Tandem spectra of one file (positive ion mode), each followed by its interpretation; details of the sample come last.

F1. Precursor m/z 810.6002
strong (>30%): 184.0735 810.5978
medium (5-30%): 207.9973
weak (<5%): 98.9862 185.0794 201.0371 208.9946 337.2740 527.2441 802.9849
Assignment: PC 38:4, C46H84NO8P, [M+H]+; phosphatidylcholine by its class-specific fragments. Elutes at 15.7 min.
Assigned peaks: 184.0735 = C5H15NO4P+; 810.5978 = precursor

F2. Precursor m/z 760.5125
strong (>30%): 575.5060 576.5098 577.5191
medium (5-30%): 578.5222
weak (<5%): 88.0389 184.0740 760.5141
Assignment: Lipid: PS 34:2 (C40H74NO10P, [M+H]+). Elutes at 15.6 min.
Assigned peaks: 576.5098 = C37H68O4+•; 577.5191 = C37H69O4+ (C3H6NO6P lost); 760.5141 = precursor

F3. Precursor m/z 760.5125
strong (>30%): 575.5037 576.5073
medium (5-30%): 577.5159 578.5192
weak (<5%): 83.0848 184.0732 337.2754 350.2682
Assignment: Fragments are those of a phosphatidylserine. Mass fits PS 34:2, C40H74NO10P, as [M+H]+. Elutes at 15.7 min.
Assigned peaks: 575.5037 = C37H67O4+ (C3H8NO6P lost)

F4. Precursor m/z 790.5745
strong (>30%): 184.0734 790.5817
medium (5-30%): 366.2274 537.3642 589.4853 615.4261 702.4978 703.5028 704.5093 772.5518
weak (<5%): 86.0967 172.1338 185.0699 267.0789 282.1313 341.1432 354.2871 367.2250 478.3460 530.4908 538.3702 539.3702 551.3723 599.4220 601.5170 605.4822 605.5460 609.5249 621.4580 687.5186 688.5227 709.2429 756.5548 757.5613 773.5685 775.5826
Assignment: ether phosphatidylcholine; PC O-38:7; C46H80NO7P; [M+H]+. Elutes at 15.6 min.
Assigned peaks: 86.0967 = C5H12N+; 184.0734 = C5H15NO4P+; 702.4978 = C42H71O6P+•; 790.5817 = precursor

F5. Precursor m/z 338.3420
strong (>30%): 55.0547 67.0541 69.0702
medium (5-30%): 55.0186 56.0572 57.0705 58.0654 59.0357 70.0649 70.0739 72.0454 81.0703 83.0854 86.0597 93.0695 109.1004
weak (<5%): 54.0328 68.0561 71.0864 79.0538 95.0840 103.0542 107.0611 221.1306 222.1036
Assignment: The ion is C22H44NO+. Likely class: Fatty Acyls. (p = 0.99). Elutes at 15.6 min.
Assigned peaks: 55.0186 = C3H3O+; 55.0547 = C4H7+; 57.0705 = C4H9+; 58.0654 = C3H8N+; 67.0541 = C5H7+; 69.0702 = C5H9+; 70.0649 = C4H8N+; 72.0454 = C3H6NO+; 79.0538 = C6H7+; 81.0703 = C6H9+; 83.0854 = C6H11+; 86.0597 = C4H8NO+; 93.0695 = C7H9+; 109.1004 = C8H13+

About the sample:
Organism or sample type: Tolypocladium inflatum
Acquired on: 6545 Q-TOF LC/MS
Preparation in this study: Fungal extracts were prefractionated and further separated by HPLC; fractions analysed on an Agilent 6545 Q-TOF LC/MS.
Project: Dataset Creation from GNPS Molcular Networking
Repository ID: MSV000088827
